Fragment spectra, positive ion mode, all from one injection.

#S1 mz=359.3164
343.3197 | 5; 342.3124 | 14; 341.3051 | 100 <C21H41O3+ (loss of H2O)>; 341.2395 | 3; 285.2802 | 10; 268.2750 | 11; 267.3075 | 3; 267.2690 | 71 <C18H35O+ (loss of C3H8O3)>; 249.2579 | 11 <C18H33+>; 177.1272 | 2; 169.1935 | 4; 167.1801 | 3; 153.1651 | 2; 151.1469 | 4; 139.1506 | 2; 137.1331 | 8 <C10H17+>; 127.1494 | 3; 125.1338 | 4; 123.1182 | 8; 111.1159 | 14 <C8H15+>; 109.1009 | 14 <C8H13+>; 99.1181 | 4; 97.1017 | 17 <C7H13+>; 95.0859 | 20 <C7H11+>; 85.1016 | 17 <C6H13+>; 83.0843 | 14; 81.0706 | 10 <C6H9+>; 75.0430 | 3
What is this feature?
C21H42O4, [M+H]+: MG 18:0 or an isomer (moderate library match). RT 616 s.

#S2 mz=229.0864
229.0861 | 100 <C14H13O3+ precursor>; 214.0614 | 4; 213.0544 | 7 <C13H9O3+ (loss of CH4)>; 212.0786 | 1; 211.0736 | 1; 201.0918 | 1 <C13H13O2+ (loss of CO)>; 201.0556 | 1; 200.0490 | 1; 199.0392 | 1 <C12H7O3+ (loss of C2H6)>; 189.0535 | 1; 188.0435 | 1; 187.0745 | 2 <C12H11O2+ (loss of C2H2O)>; 187.0394 | 6 <C11H7O3+ (loss of C3H6)>; 185.0590 | 2 <C12H9O2+ (loss of C2H4O)>; 176.0421 | 2; 175.0393 | 12 <C10H7O3+ (loss of C4H6)>; 174.0621 | 1; 173.0957 | 1 <C12H13O+ (loss of C2O2)>; 172.0518 | 1; 171.0452 | 1; 169.0670 | 1; 159.0441 | 4 <C10H7O2+ (loss of C4H6O)>; 158.0742 | 2; 155.0852 | 1 <C12H11+ (loss of C2H2O3)>; 152.0626 | 1; 147.0428 | 1; 131.0482 | 4 <C9H7O+ (loss of C5H6O2)>; 116.0572 | 1
What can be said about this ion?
Ion formula C14H13O3+; adduct and structure open. Estimated probability 1.00. RT 617 s.

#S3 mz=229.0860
229.0859 | 100 <C14H13O3+ precursor>; 214.0619 | 3 <C13H10O3+•>; 213.0545 | 6 <C13H9O3+ (loss of CH4)>; 212.0808 | 1; 211.0744 | 2 <C14H11O2+ (loss of H2O)>; 201.0913 | 1 <C13H13O2+ (loss of CO)>; 201.0543 | 2 <C12H9O3+ (loss of C2H4)>; 199.0391 | 1 <C12H7O3+ (loss of C2H6)>; 197.0591 | 1 <C13H9O2+ (loss of CH4O)>; 187.0764 | 1; 187.0393 | 4 <C11H7O3+ (loss of C3H6)>; 186.0677 | 1; 185.0595 | 2 <C12H9O2+ (loss of C2H4O)>; 183.0784 | 1; 176.0431 | 1; 175.0383 | 10 <C10H7O3+ (loss of C4H6)>; 173.0973 | 1; 171.0443 | 1 <C11H7O2+ (loss of C3H6O)>; 170.0713 | 1; 159.0438 | 3 <C10H7O2+ (loss of C4H6O)>; 158.0715 | 1; 157.0648 | 1 <C11H9O+ (loss of C3H4O2)>; 155.0844 | 2; 147.0437 | 2 <C9H7O2+ (loss of C5H6O)>; 141.0685 | 1; 131.0477 | 1; 128.0607 | 1; 115.0528 | 1
Best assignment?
Ion formula C14H13O3+; adduct and structure open. Estimated probability 1.00. RT 618 s.

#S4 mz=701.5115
699.4565 | 5; 699.4234 | 4; 577.5137 | 11; 576.5087 | 31; 575.5037 | 100 <C37H67O4+>; 575.4266 | 5; 574.4933 | 14 <C37H66O4+•>; 573.4891 | 22 <C37H65O4+>; 558.5171 | 4; 421.2633 | 6; 420.0637 | 4; 320.2798 | 4; 319.2585 | 5; 313.2772 | 8; 295.1137 | 4; 283.1383 | 4; 263.2358 | 4; 239.2363 | 4; 183.0417 | 7 <C5H12O5P+>; 161.1312 | 4; 147.1218 | 5; 133.1018 | 4; 127.1134 | 3; 123.1199 | 9; 109.1017 | 5 <C8H13+>; 95.0843 | 10; 85.1022 | 5; 81.0684 | 7
Identity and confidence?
Likely formula C39H73O8P ([M+H]+, ion C39H74O8P+). Class: Glycerophospholipids. Estimated probability 0.91. RT 625 s.
Candidates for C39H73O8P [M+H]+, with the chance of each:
- 1-palmitoyl-2-linoleoyl-glycero-3-phosphoethanol, CCCCCC=CCC=CCCCCCCCC(=O)OC(COC(=O)CCCCCCCCCCCCCCC)COP(=O)(O)OCC 0.19
- CCCCCC=CCC=CCCCCCCCC(=O)OCC(COP(=O)(O)OCC)OC(=O)CCCCCCCCCCCCCCC 0.05
- CCCCCC=CCCCCCCCC(=O)OCC(COP(=O)(O)OCC)OC(=O)CCCCCCCC=CCCCCCCCCC 0.05
- CCCC=CCCCCCCCC(=O)OCC(COP(=O)(O)OCC)OC(=O)CCCCCCCCCC=CCCCCCCCCC 0.05
- CCCCCCCC=CCCCCCCCC(=O)OCC(COP(=O)(O)OCC)OC(=O)CCCCCCCC=CCCCCCCC 0.04
- not listed 0.62

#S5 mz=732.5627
732.5519 | 2; 573.5240 | 2; 572.5132 | 7; 571.5156 | 41; 570.5095 | 100 <C34H68NO5+>; 554.5075 | 2; 553.4971 | 21 <C38H65O2+>; 552.5015 | 37; 535.4814 | 3; 534.4884 | 9 <C34H64NO3+>; 316.2830 | 4; 299.2826 | 4; 298.2708 | 11; 281.2606 | 3; 280.2636 | 15 <C18H34NO+>; 272.2563 | 2; 269.2704 | 3; 268.2616 | 2; 263.2553 | 5; 263.2328 | 4; 262.2522 | 23 <C18H32N+>; 250.2542 | 3; 135.1129 | 2; 133.1018 | 4; 121.1002 | 5 <C9H13+>; 119.0857 | 4; 97.1009 | 3; 93.0686 | 2
Which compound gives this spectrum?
Likely formula C40H77NO10 ([M+H]+, ion C40H78NO10+). Estimated probability 0.95. RT 659 s.

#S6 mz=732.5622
572.5171 | 7; 571.5135 | 43; 570.5099 | 100 <C34H68NO5+>; 554.5226 | 2; 553.5037 | 11; 552.4982 | 42 <C34H66NO4+>; 535.4888 | 4; 534.4897 | 12 <C34H64NO3+>; 516.4650 | 2; 316.2851 | 4; 314.2675 | 3; 298.2733 | 10 <C18H36NO2+>; 281.2536 | 2; 280.2621 | 22; 272.2569 | 3; 268.2645 | 2; 263.2393 | 7; 262.2526 | 20 <C18H32N+>; 245.2258 | 5 <C18H29+>; 149.1334 | 2; 121.0996 | 2
Annotation?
Likely formula C40H77NO10 ([M+H]+, ion C40H78NO10+). Class: Sphingolipids. Estimated probability 0.96. RT 659 s.

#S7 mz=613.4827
613.4827 | 100 <C39H65O5+ precursor>; 596.4791 | 5 <C39H64O4+•>; 595.4731 | 10 <C39H63O4+ (loss of H2O)>; 338.2784 | 2; 337.2717 | 5; 336.2621 | 4; 335.2580 | 17 <C21H35O3+>; 333.2412 | 4 <C21H33O3+>; 261.2211 | 7 <C18H29O+>; 259.2062 | 4 <C18H27O+>; 241.1925 | 2; 175.1482 | 2 <C13H19+>; 173.1320 | 2 <C13H17+>; 161.1326 | 2 <C12H17+>; 159.1176 | 3 <C12H15+>; 149.1323 | 4 <C11H17+>; 147.1164 | 6 <C11H15+>; 145.1012 | 3 <C11H13+>; 135.1174 | 4 <C10H15+>; 133.1012 | 4 <C10H13+>; 131.0859 | 2 <C10H11+>; 123.1175 | 2 <C9H15+>; 121.1011 | 4 <C9H13+>; 119.0854 | 2 <C9H11+>; 109.1007 | 4 <C8H13+>; 95.0857 | 3 <C7H11+>; 93.0700 | 2 <C7H9+>; 81.0696 | 4 <C6H9+>
Annotation?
Likely formula C39H64O5 ([M+H]+, ion C39H65O5+). Estimated probability 0.94. RT 662 s.

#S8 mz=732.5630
604.5394 | 2; 602.5161 | 3; 572.5146 | 10; 571.5138 | 48; 570.5094 | 100 <C34H68NO5+>; 554.5084 | 5; 553.5048 | 12; 552.4995 | 47 <C34H66NO4+>; 535.5120 | 2; 534.4868 | 13 <C34H64NO3+>; 516.4763 | 3; 345.2375 | 3; 316.2832 | 3; 299.2752 | 5; 298.2739 | 18 <C18H36NO2+>; 281.2681 | 7; 280.2654 | 36; 272.2579 | 6 <C16H34NO2+>; 268.2653 | 6; 263.2455 | 7; 262.2537 | 34 <C18H32N+>; 250.2547 | 4; 246.2313 | 3; 238.2540 | 3; 121.0992 | 6; 119.0851 | 7 <C9H11+>; 97.1012 | 2; 96.0888 | 3
Which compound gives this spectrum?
Likely formula C40H77NO10 ([M+H]+, ion C40H78NO10+). Estimated probability 0.97. RT 662 s.

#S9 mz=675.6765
552.5054 | 6; 340.3474 | 5; 339.3459 | 33; 338.3424 | 100 <C22H44NO+>; 321.3149 | 13 <C22H41O+>; 303.3080 | 7; 177.1674 | 2; 149.1328 | 3; 135.1157 | 4; 125.1320 | 3; 123.1137 | 3; 114.0912 | 2; 97.1006 | 4 <C7H13+>; 95.0857 | 3; 83.0844 | 2; 81.0685 | 2
Annotation?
Ion formula C44H87N2O2+; adduct and structure open. Estimated probability 0.99. RT 675 s.

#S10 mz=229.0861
229.0859 | 100 <C14H13O3+ precursor>; 214.0606 | 5; 213.0552 | 7 <C13H9O3+ (loss of CH4)>; 212.0780 | 1; 211.0733 | 2; 201.0942 | 1; 201.0550 | 4 <C12H9O3+ (loss of C2H4)>; 199.0408 | 1; 189.0524 | 1; 187.0772 | 1; 187.0396 | 4 <C11H7O3+ (loss of C3H6)>; 186.0650 | 1; 185.0592 | 1 <C12H9O2+ (loss of C2H4O)>; 184.0844 | 1; 183.0795 | 1 <C13H11O+ (loss of CH2O2)>; 176.0411 | 2; 175.0383 | 16 <C10H7O3+ (loss of C4H6)>; 173.0583 | 1; 171.0813 | 1 <C12H11O+ (loss of C2H2O2)>; 171.0452 | 1; 169.0647 | 1 <C12H9O+ (loss of C2H4O2)>; 165.0690 | 1 <C13H9+ (loss of CH2O2 + H2O)>; 159.0450 | 5 <C10H7O2+ (loss of C4H6O)>; 158.0731 | 1; 155.0878 | 2; 147.0432 | 1 <C9H7O2+ (loss of C5H6O)>; 131.0478 | 4; 115.0540 | 2 <C9H7+>
Which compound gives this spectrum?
Likely formula C14H12O3 ([M+H]+, ion C14H13O3+). Estimated probability 0.97. RT 688 s.
Candidates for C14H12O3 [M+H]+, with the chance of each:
- Seselin, CC1(C)C=Cc2c(ccc3ccc(=O)oc23)O1 0.19
- Xanthyletin, CC1(C)C=Cc2cc3ccc(=O)oc3cc2O1 0.11
- not listed 0.70

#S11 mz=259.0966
259.0974 | 100 <C15H15O4+ precursor>; 244.0726 | 4 <C14H12O4+•>; 243.0657 | 3 <C14H11O4+ (loss of CH4)>; 241.0922 | 1; 231.0667 | 1; 230.0549 | 1; 229.0501 | 22 <C13H9O4+ (loss of C2H6)>; 228.0779 | 1; 227.0691 | 8; 217.0820 | 1; 217.0500 | 4 <C12H9O4+ (loss of C3H6)>; 215.0708 | 1 <C13H11O3+ (loss of C2H4O)>; 213.0541 | 3 <C13H9O3+ (loss of C2H6O)>; 206.0481 | 1; 205.0487 | 5 <C11H9O4+ (loss of C4H6)>; 203.0315 | 1; 202.0872 | 1; 202.0267 | 1; 201.0555 | 4 <C12H9O3+ (loss of C3H6O)>; 199.0754 | 1; 189.0534 | 5; 188.0684 | 1; 174.0304 | 2; 173.0587 | 1 <C11H9O2+ (loss of C4H6O2)>; 171.0798 | 2 <C12H11O+ (loss of C3H4O3)>; 161.0586 | 1; 153.0709 | 1; 133.0632 | 1
What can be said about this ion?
Likely formula C15H14O4 ([M+H]+, ion C15H15O4+). Class: Coumarins and derivatives. Estimated probability 0.90. RT 697 s.
Candidates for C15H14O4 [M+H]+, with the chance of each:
- Xanthoxyletin, COc1c2c(cc3oc(=O)ccc13)OC(C)(C)C=C2 0.24
- 5-Methoxyseselin, COc1cc2c(c3oc(=O)ccc13)C=CC(C)(C)O2 0.07
- not listed 0.69

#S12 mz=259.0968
259.0979 | 100 <C15H15O4+ precursor>; 244.0724 | 6 <C14H12O4+•>; 243.0650 | 4 <C14H11O4+ (loss of CH4)>; 231.0984 | 2; 230.0512 | 2; 229.0858 | 1; 229.0498 | 25 <C13H9O4+ (loss of C2H6)>; 228.0750 | 1; 227.0699 | 8 <C14H11O3+ (loss of CH4O)>; 217.0516 | 3; 215.0709 | 1 <C13H11O3+ (loss of C2H4O)>; 213.0567 | 1; 205.0480 | 3; 203.0354 | 1; 202.0601 | 2; 202.0267 | 2; 201.0539 | 6 <C12H9O3+ (loss of C3H6O)>; 199.0707 | 1; 189.0560 | 3; 187.0755 | 1 <C12H11O2+ (loss of C3H4O2)>; 187.0365 | 2; 171.0802 | 3 <C12H11O+ (loss of C3H4O3)>; 169.0690 | 1; 161.0616 | 2; 153.0706 | 1; 147.0420 | 1; 145.0654 | 1; 128.0626 | 1
Best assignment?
Ion formula C15H15O4+; adduct and structure open. Estimated probability 1.00. RT 700 s.

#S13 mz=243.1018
243.1011 | 100 <C15H15O3+ precursor>; 229.0497 | 3; 228.0696 | 4; 227.0725 | 4; 215.0680 | 6; 214.0614 | 4; 213.0554 | 5 <C13H9O3+ (loss of C2H6)>; 212.9798 | 5; 212.0836 | 10 <C14H12O2+•>; 212.0511 | 3; 211.0746 | 10 <C14H11O2+ (loss of CH4O)>; 203.0686 | 9; 202.0615 | 10 <C12H10O3+•>; 201.0548 | 12 <C12H9O3+ (loss of C3H6)>; 197.0590 | 7 <C13H9O2+ (loss of C2H6O)>; 190.0619 | 9 <C11H10O3+•>; 189.0539 | 39 <C11H9O3+ (loss of C4H6)>; 187.0412 | 10; 183.0773 | 4; 175.0400 | 6; 173.0570 | 7; 168.0535 | 3; 159.0452 | 4; 155.0838 | 4; 153.0707 | 4 <C12H9+ (loss of C3H6O3)>; 131.0479 | 5; 129.0718 | 3; 128.0626 | 10 <C10H8+•>
What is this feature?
Ion formula C15H15O3+; adduct and structure open. Estimated probability 1.00. RT 700 s.

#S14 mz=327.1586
327.1606 | 100 <C20H23O4+ precursor>; 325.1600 | 3; 325.1223 | 3; 311.1331 | 3; 297.1126 | 20 <C18H17O4+ (loss of C2H6)>; 289.2409 | 3; 286.1159 | 6; 285.1122 | 17 <C17H17O4+ (loss of C3H6)>; 272.1042 | 6 <C16H16O4+•>; 271.0939 | 21; 270.0916 | 3; 269.1134 | 3; 259.1003 | 4; 255.0639 | 3; 253.0849 | 7 <C16H13O3+ (loss of C4H10O)>; 243.0790 | 6; 242.0521 | 3; 241.0899 | 3; 241.0499 | 9 <C14H9O4+ (loss of C6H14)>; 239.0697 | 22 <C15H11O3+ (loss of C5H12O)>; 225.0903 | 5 <C15H13O2+>; 215.8861 | 2; 214.0590 | 2; 211.0754 | 9 <C14H11O2+>; 201.0519 | 5; 185.0571 | 6; 183.0800 | 6 <C13H11O+>; 166.0735 | 3
What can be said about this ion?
Likely formula C20H22O4 ([M+H]+, ion C20H23O4+). Estimated probability 0.94. RT 719 s.
Candidates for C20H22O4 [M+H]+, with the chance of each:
- Dentatin, C=CC(C)(C)c1c2c(c(OC)c3ccc(=O)oc13)C=CC(C)(C)O2 0.29
- C=CC(C)(C)c1c(OC)c2c(c3ccc(=O)oc13)OC(C)(C)C=C2 0.17
- not listed 0.54

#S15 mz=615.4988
615.4996 | 100 <C39H67O5+ precursor>; 598.4921 | 7; 597.4861 | 13 <C39H65O4+ (loss of H2O)>; 523.4517 | 4 <C36H59O2+ (loss of C3H8O3)>; 339.2887 | 6 <C21H39O3+>; 338.2782 | 5; 337.2739 | 21 <C21H37O3+>; 336.2562 | 4; 335.2598 | 19; 333.2450 | 4; 261.2222 | 9 <C18H29O+>; 259.2098 | 3; 173.1332 | 5 <C13H17+>; 161.1332 | 3 <C12H17+>; 157.0980 | 3; 149.1325 | 7 <C11H17+>; 147.1159 | 9 <C11H15+>; 137.1358 | 5; 135.1167 | 8 <C10H15+>; 133.1018 | 9 <C10H13+>; 131.0820 | 3; 123.1165 | 6 <C9H15+>; 121.1005 | 5 <C9H13+>; 119.0857 | 4 <C9H11+>; 109.1016 | 8 <C8H13+>; 107.0851 | 3 <C8H11+>; 95.0848 | 4 <C7H11+>; 81.0695 | 7 <C6H9+>
What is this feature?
Best ion formula, uncertain: C39H67O5+. RT 740 s.

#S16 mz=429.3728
429.3723 | 100 <C29H49O2+ precursor>; 427.2051 | 1; 411.3625 | 2 <C29H47O+ (loss of H2O)>; 401.3376 | 2; 383.3571 | 1; 373.3192 | 1; 303.2331 | 2 <C20H31O2+>; 289.2165 | 2 <C19H29O2+>; 233.1535 | 4 <C15H21O2+>; 219.1385 | 5 <C14H19O2+>; 205.1228 | 6 <C13H17O2+>; 203.1047 | 1; 201.1279 | 3 <C14H17O+>; 191.1059 | 3 <C12H15O2+>; 179.1003 | 1; 177.1255 | 1; 177.0916 | 7 <C11H13O2+>; 176.0802 | 1; 175.1136 | 1; 175.0721 | 1; 166.0937 | 7; 165.0912 | 47 <C10H13O2+>; 164.1132 | 2; 163.1115 | 9 <C11H15O+>; 149.0965 | 5 <C10H13O+>; 137.0963 | 2; 95.0856 | 2 <C7H11+>; 85.1012 | 2 <C6H13+>
Identity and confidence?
Ion formula C29H49O2+; adduct and structure open. Estimated probability 0.98. RT 743 s.

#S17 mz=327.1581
327.1595 | 100; 325.1544 | 6; 311.1302 | 5; 298.1182 | 3; 297.1134 | 25 <C18H17O4+ (loss of C2H6)>; 286.1164 | 4; 285.1125 | 23 <C17H17O4+ (loss of C3H6)>; 271.0965 | 30 <C16H15O4+ (loss of C4H8)>; 267.0623 | 4; 261.8964 | 9; 259.0989 | 6; 255.0673 | 9; 253.0849 | 10 <C16H13O3+ (loss of C4H10O)>; 241.0470 | 11; 240.0706 | 3; 239.0700 | 32 <C15H11O3+ (loss of C5H12O)>; 229.0493 | 6 <C13H9O4+ (loss of C7H14)>; 227.0697 | 7 <C14H11O3+>; 217.0492 | 7 <C12H9O4+>; 213.0536 | 6 <C13H9O3+>; 211.0757 | 12 <C14H11O2+>; 185.0602 | 6 <C12H9O2+>; 184.0782 | 4; 183.0765 | 4; 175.0383 | 4 <C10H7O3+>; 173.0593 | 4 <C11H9O2+>; 157.0651 | 5 <C11H9O+>; 155.0854 | 5 <C12H11+>
What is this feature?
Likely formula C20H22O4 ([M+H]+, ion C20H23O4+). Estimated probability 0.95. RT 751 s.
Candidates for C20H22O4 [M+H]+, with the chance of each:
- Dentatin, C=CC(C)(C)c1c2c(c(OC)c3ccc(=O)oc13)C=CC(C)(C)O2 0.29
- C=CC(C)(C)c1c(OC)c2c(c3ccc(=O)oc13)OC(C)(C)C=C2 0.17
- not listed 0.54

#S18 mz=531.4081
531.4071 | 81 <C30H59O5S+ precursor>; 529.4650 | 17; 529.3011 | 3; 347.2163 | 3; 346.2152 | 7; 345.2090 | 42 <C18H33O4S+>; 291.1979 | 25 <C15H31O3S+>; 274.1952 | 6; 273.1886 | 23 <C15H29O2S+>; 262.2541 | 6; 241.2125 | 4; 237.1175 | 3; 195.1007 | 4; 177.0226 | 8; 170.2054 | 3; 169.1956 | 13 <C12H25+>; 167.1802 | 7 <C12H23+>; 123.0100 | 17 <C3H7O3S+>; 113.1309 | 5; 111.1173 | 12 <C8H15+>; 106.0056 | 5; 105.0006 | 100 <C3H5O2S+>; 99.1169 | 8 <C7H15+>; 98.1049 | 4; 97.1001 | 9; 86.1056 | 3; 85.1012 | 19 <C6H13+>; 83.0849 | 4 <C6H11+>
What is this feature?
[M+H]+ of C30H58O5S; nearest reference CCCCCCCCCCCCOC(=O)CCSCCC(=O)OCCCCCCC(O)CCCCC, or a close isomer. Chain, branch and double-bond positions are not determined. RT 751 s.

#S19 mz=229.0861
229.0861 | 100 <C14H13O3+ precursor>; 215.0638 | 1; 214.0616 | 6 <C13H10O3+•>; 213.0542 | 12 <C13H9O3+ (loss of CH4)>; 211.0765 | 2; 201.0877 | 2; 201.0558 | 3; 200.0459 | 1; 199.0407 | 1; 197.0588 | 1 <C13H9O2+ (loss of CH4O)>; 187.0757 | 2 <C12H11O2+ (loss of C2H2O)>; 187.0394 | 10 <C11H7O3+ (loss of C3H6)>; 186.0654 | 2; 185.0588 | 1 <C12H9O2+ (loss of C2H4O)>; 183.0798 | 1 <C13H11O+ (loss of CH2O2)>; 176.0420 | 2; 175.0385 | 14 <C10H7O3+ (loss of C4H6)>; 173.0596 | 2 <C11H9O2+ (loss of C3H4O)>; 160.0489 | 1; 159.0786 | 1; 159.0450 | 4 <C10H7O2+ (loss of C4H6O)>; 158.0720 | 2 <C11H10O+•>; 155.0858 | 3 <C12H11+ (loss of C2H2O3)>; 152.0592 | 1; 147.0444 | 1 <C9H7O2+ (loss of C5H6O)>; 131.0493 | 2 <C9H7O+ (loss of C5H6O2)>; 128.0577 | 1; 108.0446 | 1
Identity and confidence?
Ion formula C14H13O3+; adduct and structure open. Estimated probability 1.00. RT 752 s.

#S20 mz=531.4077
531.4094 | 87 <C30H59O5S+ precursor>; 529.4625 | 19; 529.3069 | 5; 529.2458 | 6; 516.4800 | 7; 515.3329 | 4; 473.3218 | 4; 346.2113 | 10; 345.2077 | 46; 293.3181 | 4; 291.1993 | 31 <C15H31O3S+>; 280.2667 | 4; 274.1956 | 4; 273.1890 | 33 <C15H29O2S+>; 263.0894 | 5; 262.2527 | 33; 250.2511 | 5; 241.2229 | 5; 169.1933 | 14; 167.1801 | 9 <C12H23+>; 123.0104 | 23 <C3H7O3S+>; 111.1164 | 9 <C8H15+>; 105.9967 | 4; 105.0006 | 100 <C3H5O2S+>; 99.1156 | 6; 97.0931 | 4; 95.0830 | 4; 85.1037 | 8
What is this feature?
CCCCCCCCCCCCOC(=O)CCSCCC(=O)OCCCCCCC(O)CCCCC or a close isomer (C30H58O5S, [M+H]+). Class: Carboxylic acids and derivatives. Estimated probability 0.91. RT 753 s.
Candidates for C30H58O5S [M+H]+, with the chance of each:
- Didodecyl 3,3'-sulphinylbispropionate, CCCCCCCCCCCCOC(=O)CC[S+]([O-])CCC(=O)OCCCCCCCCCCCC 0.21
- CCCCCCCCCCCCOC(=O)CCSCCC(=O)OCCCCCCC(O)CCCCC 0.12
- not listed 0.67

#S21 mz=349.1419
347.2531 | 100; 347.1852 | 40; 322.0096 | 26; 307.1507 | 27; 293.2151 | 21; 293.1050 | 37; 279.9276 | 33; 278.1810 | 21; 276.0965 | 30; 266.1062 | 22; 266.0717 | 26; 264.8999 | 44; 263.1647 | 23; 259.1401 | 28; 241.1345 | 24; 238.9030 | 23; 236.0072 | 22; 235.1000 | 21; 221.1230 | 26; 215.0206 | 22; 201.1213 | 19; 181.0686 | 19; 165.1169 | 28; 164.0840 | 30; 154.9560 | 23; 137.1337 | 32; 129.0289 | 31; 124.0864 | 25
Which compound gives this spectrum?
Unassigned. RT 758 s.

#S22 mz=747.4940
747.4936 | 100 <C41H73NaO8P+ precursor>; 745.5543 | 1; 745.4748 | 4; 744.5391 | 1; 744.4645 | 2; 639.4998 | 1 <C41H67O5+>; 623.5005 | 2 <C39H68NaO4+>; 622.4912 | 7; 621.4865 | 10; 601.5204 | 2 <C39H69O4+>; 600.5069 | 3; 599.5090 | 5; 468.2607 | 1; 467.2535 | 4; 465.2338 | 1; 439.2398 | 1; 308.2994 | 1; 263.2350 | 3 <C16H32NaO+>; 167.0106 | 1; 148.9970 | 26 <C2H7NaO4P+>; 137.1330 | 1 <C10H17+>; 135.1145 | 1; 121.1021 | 1; 119.0855 | 1; 109.1012 | 1; 95.0841 | 1; 91.0546 | 1; 81.0696 | 2 <C6H9+>
Annotation?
Likely formula C41H73O8P ([M+Na]+, ion C41H73NaO8P+). Estimated probability 0.97. RT 771 s.
Candidates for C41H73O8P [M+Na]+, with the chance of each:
- CCCCCC=CCC=CCCCCCCCC(=O)OCC(COP(=O)(O)OCC)OC(=O)CCCCCCCC=CCC=CCCCCC 0.30
- CCCC=CCC=CCCCCCCCC(=O)OCC(COP(=O)(O)OCC)OC(=O)CCCCCCCCCC=CCC=CCCCCC 0.07
- CCCCC=CCC=CCCCCCCCC(=O)OCC(COP(=O)(O)OCC)OC(=O)CCCCCCCC=CCC=CCCCCCC 0.03
- not listed 0.60

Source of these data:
Source: Citrus sinensis
Acquired on: maXis 4G
Study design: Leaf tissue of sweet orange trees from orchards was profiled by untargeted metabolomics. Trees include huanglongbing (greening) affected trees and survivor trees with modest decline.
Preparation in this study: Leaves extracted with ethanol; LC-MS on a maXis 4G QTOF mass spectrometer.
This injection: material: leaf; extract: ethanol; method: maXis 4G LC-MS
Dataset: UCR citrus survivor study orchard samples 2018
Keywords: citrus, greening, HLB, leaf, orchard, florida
